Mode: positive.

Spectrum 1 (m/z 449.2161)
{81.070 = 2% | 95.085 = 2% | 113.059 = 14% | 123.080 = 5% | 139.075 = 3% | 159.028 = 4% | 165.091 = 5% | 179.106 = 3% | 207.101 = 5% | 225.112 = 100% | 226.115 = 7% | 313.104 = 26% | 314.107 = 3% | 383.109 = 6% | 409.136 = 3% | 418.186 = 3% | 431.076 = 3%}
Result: Composition C24H33O8+; not identified further. (p = 0.99). Retention time: 3.7 min.
Peaks:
- 113.059 = C6H9O2+
- 123.080 = C8H11O+
- 159.028 = C6H7O5+
- 165.091 = C10H13O2+
- 207.101 = C12H15O3+
- 225.112 = C12H17O4+

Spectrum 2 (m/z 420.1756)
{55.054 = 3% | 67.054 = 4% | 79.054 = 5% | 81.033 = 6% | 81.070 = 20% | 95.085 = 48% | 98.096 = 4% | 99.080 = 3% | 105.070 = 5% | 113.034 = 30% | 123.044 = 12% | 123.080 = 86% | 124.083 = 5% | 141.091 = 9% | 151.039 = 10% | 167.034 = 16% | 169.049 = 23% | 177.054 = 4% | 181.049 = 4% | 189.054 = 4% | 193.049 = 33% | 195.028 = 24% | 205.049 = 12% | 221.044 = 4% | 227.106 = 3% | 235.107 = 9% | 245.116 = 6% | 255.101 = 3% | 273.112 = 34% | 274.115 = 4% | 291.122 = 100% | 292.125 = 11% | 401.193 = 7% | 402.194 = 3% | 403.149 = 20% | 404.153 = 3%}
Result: C20H26N3O7+; most likely C20H22N2O7 as [M+NH4]+. No structure assigned. (p = 0.99). Retention time: 3.7 min.
Peaks:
- 79.054 = C6H7+
- 81.033 = C5H5O+
- 81.070 = C6H9+
- 95.085 = C7H11+
- 105.070 = C8H9+
- 113.034 = C4H5N2O2+
- 123.044 = C7H7O2+
- 123.080 = C8H11O+
- 141.091 = C8H13O2+
- 151.039 = C8H7O3+
- 167.034 = C8H7O4+
- 169.049 = C8H9O4+
- 177.054 = C10H9O3+
- 189.054 = C11H9O3+
- 193.049 = C10H9O4+
- 195.028 = C9H7O5+
- 205.049 = C11H9O4+
- 235.107 = C12H15N2O3+
- 245.116 = C15H17O3+
- 273.112 = C16H17O4+
- 291.122 = C16H19O5+
- 403.149 = C20H23N2O7+ (NH3 lost)

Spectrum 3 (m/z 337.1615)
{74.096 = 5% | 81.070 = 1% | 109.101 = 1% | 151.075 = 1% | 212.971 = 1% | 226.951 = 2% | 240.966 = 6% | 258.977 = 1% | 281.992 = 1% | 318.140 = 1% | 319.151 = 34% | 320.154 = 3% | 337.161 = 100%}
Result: Composition C16H26NaO6+; not identified further. (p = 0.94). Retention time: 3.7 min.
Peaks:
- 319.151 = C16H24NaO5+ (H2O lost)
- 337.161 = precursor

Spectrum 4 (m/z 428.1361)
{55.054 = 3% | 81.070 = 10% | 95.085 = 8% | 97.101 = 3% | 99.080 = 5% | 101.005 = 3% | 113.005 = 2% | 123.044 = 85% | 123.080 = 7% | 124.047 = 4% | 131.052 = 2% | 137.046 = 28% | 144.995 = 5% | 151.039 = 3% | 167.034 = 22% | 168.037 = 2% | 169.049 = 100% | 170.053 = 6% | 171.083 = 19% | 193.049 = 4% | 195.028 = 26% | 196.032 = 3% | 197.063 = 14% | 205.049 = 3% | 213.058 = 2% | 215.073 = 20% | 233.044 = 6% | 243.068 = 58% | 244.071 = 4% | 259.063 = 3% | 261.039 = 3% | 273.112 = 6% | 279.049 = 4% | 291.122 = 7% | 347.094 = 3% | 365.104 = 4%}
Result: C19H26NO8S+; most likely C19H22O8S as [M+NH4]+. No structure assigned. Class: Macrolides and analogues. (p = 0.99). Retention time: 3.8 min.
Peaks:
- 81.070 = C6H9+
- 95.085 = C7H11+
- 99.080 = C6H11O+
- 123.044 = C7H7O2+
- 123.080 = C8H11O+
- 144.995 = C5H5O3S+
- 167.034 = C8H7O4+
- 169.049 = C8H9O4+
- 171.083 = C9H15OS+
- 195.028 = C9H7O5+
- 197.063 = C10H13O2S+
- 215.073 = C10H15O3S+
- 233.044 = C12H9O5+
- 243.068 = C11H15O4S+
- 273.112 = C16H17O4+
- 291.122 = C16H19O5+
- 365.104 = C18H21O6S+ (CH5NO2 lost)
Candidates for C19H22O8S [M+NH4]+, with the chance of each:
- Cyclothiocurvularin A, CC1CCCC2SCC(O)(C(=O)O)C2C(=O)c2c(O)cc(O)cc2CC(=O)O1, p=0.07
- CC1CCCC(SCC(=O)C(=O)O)CC(=O)c2c(O)cc(O)cc2CC(=O)O1 (in silico), p=0.03
- none of these, p=0.90

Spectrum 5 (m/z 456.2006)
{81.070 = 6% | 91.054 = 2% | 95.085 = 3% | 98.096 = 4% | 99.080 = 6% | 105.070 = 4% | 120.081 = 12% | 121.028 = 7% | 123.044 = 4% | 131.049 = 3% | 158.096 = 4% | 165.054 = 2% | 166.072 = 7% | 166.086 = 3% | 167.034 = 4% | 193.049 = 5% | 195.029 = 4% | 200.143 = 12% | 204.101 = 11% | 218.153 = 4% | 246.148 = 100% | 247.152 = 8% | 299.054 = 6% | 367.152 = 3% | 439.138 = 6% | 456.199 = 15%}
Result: C25H30NO7+; most likely C25H29NO7 as [M+H]+. No structure assigned. (p = 0.77). Retention time: 3.8 min.
Peaks:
- 81.070 = C6H9+
- 98.096 = C6H12N+
- 99.080 = C6H11O+
- 105.070 = C8H9+
- 120.081 = C8H10N+
- 121.028 = C7H5O2+
- 123.044 = C7H7O2+
- 158.096 = C11H12N+
- 193.049 = C10H9O4+
- 200.143 = C14H18N+
- 204.101 = C12H14NO2+
- 218.153 = C14H20NO+
- 246.148 = C15H20NO2+
- 299.054 = C16H11O6+
- 456.199 = precursor
Candidates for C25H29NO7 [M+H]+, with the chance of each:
- CC1CCCC(NC(Cc2ccccc2)C(=O)O)CC(=O)c2c(O)cc(O)cc2CC(=O)O1 (in silico), p=0.15
- none of these, p=0.85

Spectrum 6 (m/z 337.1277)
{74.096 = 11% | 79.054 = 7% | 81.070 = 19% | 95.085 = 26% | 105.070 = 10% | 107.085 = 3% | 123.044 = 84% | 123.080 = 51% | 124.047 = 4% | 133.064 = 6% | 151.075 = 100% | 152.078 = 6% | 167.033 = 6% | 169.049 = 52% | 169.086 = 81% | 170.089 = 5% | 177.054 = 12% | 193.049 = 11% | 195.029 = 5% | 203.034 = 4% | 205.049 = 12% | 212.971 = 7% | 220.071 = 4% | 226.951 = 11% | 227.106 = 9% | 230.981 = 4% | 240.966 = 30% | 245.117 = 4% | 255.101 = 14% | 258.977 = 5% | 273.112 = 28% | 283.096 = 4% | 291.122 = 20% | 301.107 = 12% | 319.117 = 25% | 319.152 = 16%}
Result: C17H21O7+; most likely C17H20O7 as [M+H]+. No structure assigned. (p = 0.95). Retention time: 3.8 min.
Peaks:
- 79.054 = C6H7+
- 81.070 = C6H9+
- 95.085 = C7H11+
- 105.070 = C8H9+
- 123.044 = C7H7O2+
- 123.080 = C8H11O+
- 133.064 = C9H9O+
- 151.075 = C9H11O2+
- 167.033 = C8H7O4+
- 169.049 = C8H9O4+
- 169.086 = C9H13O3+
- 177.054 = C10H9O3+
- 193.049 = C10H9O4+
- 195.029 = C9H7O5+
- 205.049 = C11H9O4+
- 227.106 = C15H15O2+
- 245.117 = C15H17O3+ (C2H4O4 lost)
- 255.101 = C16H15O3+ (CH6O4 lost)
- 273.112 = C16H17O4+ (CH2O2 + H2O lost)
- 291.122 = C16H19O5+ (CH2O2 lost)
- 301.107 = C17H17O5+ (2 H2O lost)
- 319.117 = C17H19O6+ (H2O lost)

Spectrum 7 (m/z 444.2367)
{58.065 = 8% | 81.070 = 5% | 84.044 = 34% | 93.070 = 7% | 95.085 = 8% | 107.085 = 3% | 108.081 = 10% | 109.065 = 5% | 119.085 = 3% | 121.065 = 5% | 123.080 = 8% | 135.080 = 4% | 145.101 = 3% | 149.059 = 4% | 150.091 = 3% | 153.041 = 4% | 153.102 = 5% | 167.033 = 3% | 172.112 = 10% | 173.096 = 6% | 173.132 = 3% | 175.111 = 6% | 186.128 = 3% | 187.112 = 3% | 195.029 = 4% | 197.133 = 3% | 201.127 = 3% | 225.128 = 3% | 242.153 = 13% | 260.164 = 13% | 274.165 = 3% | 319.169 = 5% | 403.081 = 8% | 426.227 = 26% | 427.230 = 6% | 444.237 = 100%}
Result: Tentative composition C25H34NO6+. (p = 0.82). Retention time: 3.8 min.
Peaks:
- 58.065 = C3H8N+
- 81.070 = C6H9+
- 84.044 = C4H6NO+
- 93.070 = C7H9+
- 95.085 = C7H11+
- 107.085 = C8H11+
- 108.081 = C7H10N+
- 109.065 = C7H9O+
- 119.085 = C9H11+
- 121.065 = C8H9O+
- 123.080 = C8H11O+
- 135.080 = C9H11O+
- 145.101 = C11H13+
- 149.059 = C9H9O2+
- 150.091 = C9H12NO+
- 167.033 = C8H7O4+
- 172.112 = C12H14N+
- 173.096 = C12H13O+
- 173.132 = C13H17+
- 175.111 = C12H15O+
- 186.128 = C13H16N+
- 187.112 = C13H15O+
- 195.029 = C9H7O5+
- 197.133 = C15H17+
- 201.127 = C14H17O+
- 225.128 = C16H17O+
- 242.153 = C16H20NO+
- 260.164 = C16H22NO2+
- 319.169 = C22H23O2+
- 426.227 = C25H32NO5+ (H2O lost)
- 444.237 = precursor

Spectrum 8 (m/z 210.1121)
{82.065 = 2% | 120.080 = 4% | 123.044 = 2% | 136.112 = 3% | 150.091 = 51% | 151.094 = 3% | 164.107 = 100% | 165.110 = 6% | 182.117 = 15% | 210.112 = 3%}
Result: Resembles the [M+H]+ spectrum of a known compound (O=C(O)C(Cc1ccc(O)cc1)NCCCO, m/z 240.1230); the precursor differs by -CH2O. 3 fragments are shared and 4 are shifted. Ion C11H16NO3+, neutral C11H15NO3. The formula is firmer than the structure. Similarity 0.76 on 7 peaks. Retention time: 3.8 min.
Peaks:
- 120.080 = C8H10N+ (C3H6O3 lost)
- 123.044 = C7H7O2+ (C4H9NO lost)
- 150.091 = C9H12NO+ (C2H4O2 lost)
- 164.107 = C10H14NO+ (CH2O2 lost)
- 210.112 = precursor

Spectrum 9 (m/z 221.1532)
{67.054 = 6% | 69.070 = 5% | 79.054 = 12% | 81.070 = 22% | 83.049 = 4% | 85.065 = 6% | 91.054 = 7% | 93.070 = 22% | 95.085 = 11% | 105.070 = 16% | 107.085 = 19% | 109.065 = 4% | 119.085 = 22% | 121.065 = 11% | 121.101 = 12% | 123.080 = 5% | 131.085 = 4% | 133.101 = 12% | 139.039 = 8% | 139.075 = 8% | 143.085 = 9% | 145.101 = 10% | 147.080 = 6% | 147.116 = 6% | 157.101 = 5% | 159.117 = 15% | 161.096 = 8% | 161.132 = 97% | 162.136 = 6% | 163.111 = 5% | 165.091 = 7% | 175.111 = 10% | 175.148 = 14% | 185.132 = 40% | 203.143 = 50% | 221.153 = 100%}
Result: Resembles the [M+H-H2O]+ spectrum of Walleminone (C=C1CC(O)C(O)C(C)C(=O)CC2C1CC2(C)C, m/z 235.1693); the precursor differs by -CH2. (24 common, 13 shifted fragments) Ion formula C14H21O2+. The formula is firmer than the structure. Retention time: 3.8 min.
Peaks:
- 67.054 = C5H7+
- 69.070 = C5H9+
- 79.054 = C6H7+
- 81.070 = C6H9+
- 83.049 = C5H7O+
- 91.054 = C7H7+
- 93.070 = C7H9+
- 95.085 = C7H11+
- 105.070 = C8H9+
- 107.085 = C8H11+
- 109.065 = C7H9O+
- 119.085 = C9H11+
- 121.065 = C8H9O+
- 123.080 = C8H11O+ (C6H10O lost)
- 131.085 = C10H11+ (C4H10O2 lost)
- 133.101 = C10H13+ (C4H8O2 lost)
- 143.085 = C11H11+ (C3H10O2 lost)
- 145.101 = C11H13+ (C3H8O2 lost)
- 147.080 = C10H11O+ (C4H10O lost)
- 147.116 = C11H15+ (C3H6O2 lost)
- 157.101 = C12H13+ (C2H8O2 lost)
- 159.117 = C12H15+ (C2H6O2 lost)
- 161.096 = C11H13O+ (C3H8O lost)
- 161.132 = C12H17+ (C2H4O2 lost)
- 163.111 = C11H15O+ (C3H6O lost)
- 165.091 = C10H13O2+ (C4H8 lost)
- 175.111 = C12H15O+ (C2H6O lost)
- 175.148 = C13H19+ (CH2O2 lost)
- 185.132 = C14H17+ (2 H2O lost)
- 203.143 = C14H19O+ (H2O lost)
- 221.153 = precursor

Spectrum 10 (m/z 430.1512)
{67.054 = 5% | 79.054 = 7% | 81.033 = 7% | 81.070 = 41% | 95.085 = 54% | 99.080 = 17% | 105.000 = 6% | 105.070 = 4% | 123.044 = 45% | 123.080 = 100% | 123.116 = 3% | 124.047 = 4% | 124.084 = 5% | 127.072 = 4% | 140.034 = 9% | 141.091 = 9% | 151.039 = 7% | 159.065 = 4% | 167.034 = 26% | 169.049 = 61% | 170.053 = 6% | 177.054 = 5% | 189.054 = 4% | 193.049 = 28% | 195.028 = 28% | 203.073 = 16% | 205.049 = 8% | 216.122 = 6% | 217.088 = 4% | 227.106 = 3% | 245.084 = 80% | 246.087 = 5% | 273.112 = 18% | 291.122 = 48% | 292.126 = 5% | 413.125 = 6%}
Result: C19H28NO8S+; most likely C19H24O8S as [M+NH4]+. No structure assigned. Class: Macrolides and analogues. (p = 0.99). Retention time: 3.8 min.
Peaks:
- 67.054 = C5H7+
- 79.054 = C6H7+
- 81.033 = C5H5O+
- 81.070 = C6H9+
- 95.085 = C7H11+
- 99.080 = C6H11O+
- 105.000 = C3H5O2S+
- 123.044 = C7H7O2+
- 123.080 = C8H11O+
- 141.091 = C8H13O2+
- 151.039 = C8H7O3+
- 167.034 = C8H7O4+
- 169.049 = C8H9O4+
- 177.054 = C10H9O3+
- 189.054 = C11H9O3+
- 193.049 = C10H9O4+
- 195.028 = C9H7O5+
- 203.073 = C9H15O3S+
- 205.049 = C11H9O4+
- 216.122 = C10H18NO4+
- 245.084 = C11H17O4S+
- 273.112 = C16H17O4+
- 291.122 = C16H19O5+
- 413.125 = C19H25O8S+ (NH3 lost)
Candidates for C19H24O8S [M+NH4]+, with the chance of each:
- Sumalarin C, CC1CCCC(SCC(O)C(=O)O)CC(=O)c2c(O)cc(O)cc2CC(=O)O1, p=0.30
- none of these, p=0.70

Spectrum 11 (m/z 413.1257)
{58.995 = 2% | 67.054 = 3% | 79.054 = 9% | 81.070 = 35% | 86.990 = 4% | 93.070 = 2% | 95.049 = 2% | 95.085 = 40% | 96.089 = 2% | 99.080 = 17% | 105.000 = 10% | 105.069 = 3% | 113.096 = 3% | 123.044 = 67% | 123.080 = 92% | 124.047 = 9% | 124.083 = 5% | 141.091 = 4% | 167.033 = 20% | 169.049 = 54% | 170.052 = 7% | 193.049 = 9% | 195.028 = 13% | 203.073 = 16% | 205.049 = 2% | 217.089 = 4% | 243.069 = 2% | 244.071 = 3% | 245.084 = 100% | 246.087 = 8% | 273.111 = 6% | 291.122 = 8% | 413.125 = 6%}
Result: C19H25O8S+; most likely C19H24O8S as [M+H]+. No structure assigned. Class: Macrolides and analogues. (p = 1.00). Retention time: 3.8 min.
Peaks:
- 79.054 = C6H7+
- 81.070 = C6H9+
- 95.085 = C7H11+
- 99.080 = C6H11O+
- 105.000 = C3H5O2S+
- 123.044 = C7H7O2+
- 123.080 = C8H11O+
- 167.033 = C8H7O4+
- 169.049 = C8H9O4+
- 193.049 = C10H9O4+
- 195.028 = C9H7O5+
- 203.073 = C9H15O3S+
- 217.089 = C10H17O3S+
- 245.084 = C11H17O4S+
- 273.111 = C16H17O4+
- 291.122 = C16H19O5+
- 413.125 = precursor
Candidates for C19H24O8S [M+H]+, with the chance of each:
- Sumalarin C, CC1CCCC(SCC(O)C(=O)O)CC(=O)c2c(O)cc(O)cc2CC(=O)O1, p=0.24
- none of these, p=0.76

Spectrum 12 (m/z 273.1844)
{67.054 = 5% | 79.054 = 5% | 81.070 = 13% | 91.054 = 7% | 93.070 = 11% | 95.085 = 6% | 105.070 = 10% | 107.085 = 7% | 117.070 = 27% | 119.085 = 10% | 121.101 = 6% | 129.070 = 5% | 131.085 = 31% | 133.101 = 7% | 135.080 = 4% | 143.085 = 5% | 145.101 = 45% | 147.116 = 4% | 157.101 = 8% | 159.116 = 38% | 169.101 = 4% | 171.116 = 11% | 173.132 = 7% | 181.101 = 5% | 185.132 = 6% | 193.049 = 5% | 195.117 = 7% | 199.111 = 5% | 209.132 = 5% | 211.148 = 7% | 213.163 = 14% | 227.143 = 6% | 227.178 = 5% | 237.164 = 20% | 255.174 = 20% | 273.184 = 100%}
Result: Composition C18H25O2+; not identified further. (p = 1.00). Retention time: 3.9 min.
Peaks:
- 67.054 = C5H7+
- 79.054 = C6H7+
- 81.070 = C6H9+
- 91.054 = C7H7+
- 93.070 = C7H9+
- 95.085 = C7H11+
- 105.070 = C8H9+
- 107.085 = C8H11+
- 117.070 = C9H9+
- 119.085 = C9H11+
- 129.070 = C10H9+
- 131.085 = C10H11+
- 133.101 = C10H13+
- 135.080 = C9H11O+
- 143.085 = C11H11+
- 145.101 = C11H13+
- 147.116 = C11H15+
- 157.101 = C12H13+
- 159.116 = C12H15+
- 169.101 = C13H13+
- 171.116 = C13H15+
- 173.132 = C13H17+
- 185.132 = C14H17+ (C4H8O2 lost)
- 195.117 = C15H15+ (C3H10O2 lost)
- 199.111 = C14H15O+ (C4H10O lost)
- 209.132 = C16H17+ (C2H8O2 lost)
- 211.148 = C16H19+ (C2H6O2 lost)
- 213.163 = C16H21+ (C2H4O2 lost)
- 227.143 = C16H19O+ (C2H6O lost)
- 227.178 = C17H23+ (CH2O2 lost)
- 237.164 = C18H21+ (2 H2O lost)
- 255.174 = C18H23O+ (H2O lost)
- 273.184 = precursor

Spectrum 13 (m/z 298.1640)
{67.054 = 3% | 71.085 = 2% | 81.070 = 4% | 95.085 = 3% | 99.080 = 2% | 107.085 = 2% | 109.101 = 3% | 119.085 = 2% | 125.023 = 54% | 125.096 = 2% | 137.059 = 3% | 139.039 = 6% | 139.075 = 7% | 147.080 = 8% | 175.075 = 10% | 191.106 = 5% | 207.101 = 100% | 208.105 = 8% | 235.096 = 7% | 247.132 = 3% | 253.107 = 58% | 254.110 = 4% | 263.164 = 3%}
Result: C15H24NO5+; most likely C15H20O5 as [M+NH4]+. No structure assigned. (p = 0.96). Retention time: 4.0 min.
Peaks:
- 81.070 = C6H9+
- 125.023 = C6H5O3+
- 139.039 = C7H7O3+
- 139.075 = C8H11O2+
- 147.080 = C10H11O+
- 191.106 = C12H15O2+
- 207.101 = C12H15O3+ (C3H9NO2 lost)
- 235.096 = C13H15O4+ (C2H9NO lost)
- 253.107 = C13H17O5+ (C2H7N lost)

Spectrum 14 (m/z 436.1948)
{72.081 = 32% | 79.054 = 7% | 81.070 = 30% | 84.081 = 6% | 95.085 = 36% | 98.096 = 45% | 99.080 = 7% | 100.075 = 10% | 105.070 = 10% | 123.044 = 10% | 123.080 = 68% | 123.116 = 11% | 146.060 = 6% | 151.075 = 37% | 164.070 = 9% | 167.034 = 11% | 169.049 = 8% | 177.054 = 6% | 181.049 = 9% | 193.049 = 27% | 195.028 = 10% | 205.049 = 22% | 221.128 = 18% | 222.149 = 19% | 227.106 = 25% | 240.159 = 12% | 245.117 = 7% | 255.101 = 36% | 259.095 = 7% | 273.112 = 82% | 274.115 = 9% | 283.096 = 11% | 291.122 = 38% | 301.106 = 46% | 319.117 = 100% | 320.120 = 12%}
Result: C22H30NO8+; most likely C22H29NO8 as [M+H]+. No structure assigned. Class: Carboxylic acids and derivatives. (p = 0.93). Retention time: 4.0 min.
Peaks:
- 72.081 = C4H10N+
- 79.054 = C6H7+
- 81.070 = C6H9+
- 84.081 = C5H10N+
- 95.085 = C7H11+
- 98.096 = C6H12N+
- 99.080 = C6H11O+
- 100.075 = C5H10NO+
- 105.070 = C8H9+
- 123.044 = C7H7O2+
- 123.080 = C8H11O+
- 123.116 = C9H15+
- 146.060 = C9H8NO+
- 151.075 = C9H11O2+
- 164.070 = C9H10NO2+
- 167.034 = C8H7O4+
- 169.049 = C8H9O4+
- 177.054 = C10H9O3+
- 181.049 = C9H9O4+
- 193.049 = C10H9O4+
- 195.028 = C9H7O5+
- 205.049 = C11H9O4+
- 222.149 = C13H20NO2+
- 227.106 = C15H15O2+
- 240.159 = C13H22NO3+
- 245.117 = C15H17O3+
- 255.101 = C16H15O3+
- 259.095 = C15H15O4+
- 273.112 = C16H17O4+
- 291.122 = C16H19O5+
- 301.106 = C17H17O5+
- 319.117 = C17H19O6+

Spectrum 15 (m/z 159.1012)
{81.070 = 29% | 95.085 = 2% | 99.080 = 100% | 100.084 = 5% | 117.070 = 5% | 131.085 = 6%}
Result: C8H15O3+; most likely C8H14O3 as [M+H]+. No structure assigned. (p = 0.80). Retention time: 4.0 min.
Peaks:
- 81.070 = C6H9+ (C2H6O3 lost)
- 99.080 = C6H11O+ (C2H4O2 lost)

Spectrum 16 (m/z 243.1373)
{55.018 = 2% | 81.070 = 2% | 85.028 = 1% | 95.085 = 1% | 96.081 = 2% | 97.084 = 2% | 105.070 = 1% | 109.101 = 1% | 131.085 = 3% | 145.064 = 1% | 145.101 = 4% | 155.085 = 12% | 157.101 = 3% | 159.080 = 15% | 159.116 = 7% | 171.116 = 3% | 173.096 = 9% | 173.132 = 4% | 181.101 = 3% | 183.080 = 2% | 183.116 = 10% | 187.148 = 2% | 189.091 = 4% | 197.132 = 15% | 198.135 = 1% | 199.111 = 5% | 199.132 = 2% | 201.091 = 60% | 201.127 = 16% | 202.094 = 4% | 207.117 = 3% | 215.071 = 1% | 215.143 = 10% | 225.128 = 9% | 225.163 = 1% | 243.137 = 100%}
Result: Composition C16H19O2+; not identified further. (p = 1.00). Retention time: 4.0 min.
Peaks:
- 131.085 = C10H11+
- 145.101 = C11H13+ (C5H6O2 lost)
- 155.085 = C12H11+ (C4H8O2 lost)
- 157.101 = C12H13+ (C4H6O2 lost)
- 159.080 = C11H11O+ (C5H8O lost)
- 159.116 = C12H15+ (C4H4O2 lost)
- 171.116 = C13H15+ (C3H4O2 lost)
- 173.096 = C12H13O+ (C4H6O lost)
- 173.132 = C13H17+ (C3H2O2 lost)
- 181.101 = C14H13+ (C2H6O2 lost)
- 183.116 = C14H15+ (C2H4O2 lost)
- 189.091 = C12H13O2+ (C4H6 lost)
- 197.132 = C15H17+ (CH2O2 lost)
- 199.111 = C14H15O+ (C2H4O lost)
- 201.091 = C13H13O2+ (C3H6 lost)
- 201.127 = C14H17O+ (C2H2O lost)
- 207.117 = C16H15+ (2 H2O lost)
- 215.143 = C15H19O+ (CO lost)
- 225.128 = C16H17O+ (H2O lost)
- 243.137 = precursor

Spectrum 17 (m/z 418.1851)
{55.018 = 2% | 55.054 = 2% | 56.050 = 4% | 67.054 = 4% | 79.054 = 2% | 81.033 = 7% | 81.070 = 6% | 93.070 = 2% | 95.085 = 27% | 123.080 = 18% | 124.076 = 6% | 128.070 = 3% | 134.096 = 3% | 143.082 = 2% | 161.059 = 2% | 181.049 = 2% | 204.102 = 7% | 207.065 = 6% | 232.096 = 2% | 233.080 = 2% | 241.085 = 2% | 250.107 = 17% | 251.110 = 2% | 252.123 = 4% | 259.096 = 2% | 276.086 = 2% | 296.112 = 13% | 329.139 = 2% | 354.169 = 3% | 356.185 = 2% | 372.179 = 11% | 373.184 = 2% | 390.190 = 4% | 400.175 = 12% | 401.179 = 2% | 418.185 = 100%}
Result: C22H28NO7+; most likely C22H27NO7 as [M+H]+. No structure assigned. (p = 0.85). Retention time: 4.0 min.
Peaks:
- 55.018 = C3H3O+
- 55.054 = C4H7+
- 56.050 = C3H6N+
- 67.054 = C5H7+
- 79.054 = C6H7+
- 81.033 = C5H5O+
- 81.070 = C6H9+
- 93.070 = C7H9+
- 95.085 = C7H11+
- 123.080 = C8H11O+
- 124.076 = C7H10NO+
- 128.070 = C6H10NO2+
- 134.096 = C9H12N+
- 161.059 = C10H9O2+
- 181.049 = C9H9O4+
- 204.102 = C12H14NO2+
- 207.065 = C11H11O4+
- 232.096 = C13H14NO3+
- 233.080 = C13H13O4+
- 241.085 = C15H13O3+
- 250.107 = C13H16NO4+
- 252.123 = C13H18NO4+
- 259.096 = C15H15O4+
- 276.086 = C14H14NO5+
- 296.112 = C14H18NO6+
- 329.139 = C19H21O5+ (C3H7NO2 lost)
- 354.169 = C21H24NO4+ (CH2O2 + H2O lost)
- 356.185 = C21H26NO4+ (CH2O3 lost)
- 372.179 = C21H26NO5+ (CH2O2 lost)
- 390.190 = C21H28NO6+ (CO lost)
- 400.175 = C22H26NO6+ (H2O lost)
- 418.185 = precursor

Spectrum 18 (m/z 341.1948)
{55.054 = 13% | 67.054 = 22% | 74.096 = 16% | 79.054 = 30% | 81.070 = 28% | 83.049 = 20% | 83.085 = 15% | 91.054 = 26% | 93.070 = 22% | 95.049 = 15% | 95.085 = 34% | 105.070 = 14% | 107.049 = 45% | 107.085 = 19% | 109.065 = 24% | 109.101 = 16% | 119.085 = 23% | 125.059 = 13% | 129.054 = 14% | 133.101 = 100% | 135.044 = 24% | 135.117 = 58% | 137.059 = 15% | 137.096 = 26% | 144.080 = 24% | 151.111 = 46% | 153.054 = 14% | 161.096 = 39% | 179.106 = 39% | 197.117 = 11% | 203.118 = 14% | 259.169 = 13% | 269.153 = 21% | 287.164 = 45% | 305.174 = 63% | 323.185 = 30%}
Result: Composition C18H29O6+; not identified further. (p = 0.98). Retention time: 4.1 min.
Peaks:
- 55.054 = C4H7+
- 67.054 = C5H7+
- 79.054 = C6H7+
- 81.070 = C6H9+
- 83.049 = C5H7O+
- 83.085 = C6H11+
- 91.054 = C7H7+
- 93.070 = C7H9+
- 95.049 = C6H7O+
- 95.085 = C7H11+
- 105.070 = C8H9+
- 107.049 = C7H7O+
- 107.085 = C8H11+
- 109.065 = C7H9O+
- 109.101 = C8H13+
- 119.085 = C9H11+
- 125.059 = C7H9O2+
- 129.054 = C6H9O3+
- 133.101 = C10H13+
- 135.044 = C8H7O2+
- 135.117 = C10H15+
- 137.059 = C8H9O2+
- 137.096 = C9H13O+
- 151.111 = C10H15O+
- 153.054 = C8H9O3+
- 161.096 = C11H13O+
- 179.106 = C11H15O2+
- 197.117 = C11H17O3+
- 259.169 = C17H23O2+ (CH6O4 lost)
- 269.153 = C18H21O2+ (H8O4 lost)
- 287.164 = C18H23O3+ (3 H2O lost)
- 305.174 = C18H25O4+ (2 H2O lost)
- 323.185 = C18H27O5+ (H2O lost)

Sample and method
Source: Alternaria
Instrument: Q Exactive
Study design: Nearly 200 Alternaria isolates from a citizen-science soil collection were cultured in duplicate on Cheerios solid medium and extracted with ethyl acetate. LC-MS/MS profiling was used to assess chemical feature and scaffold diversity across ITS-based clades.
Material: fungal culture extract
Method: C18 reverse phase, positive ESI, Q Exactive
Extract: ethyl acetate
Time: 3 weeks
Study: Chemical and Genetic Fungal Diversity
Keywords: LCMS, ALTERNARIA
Accession: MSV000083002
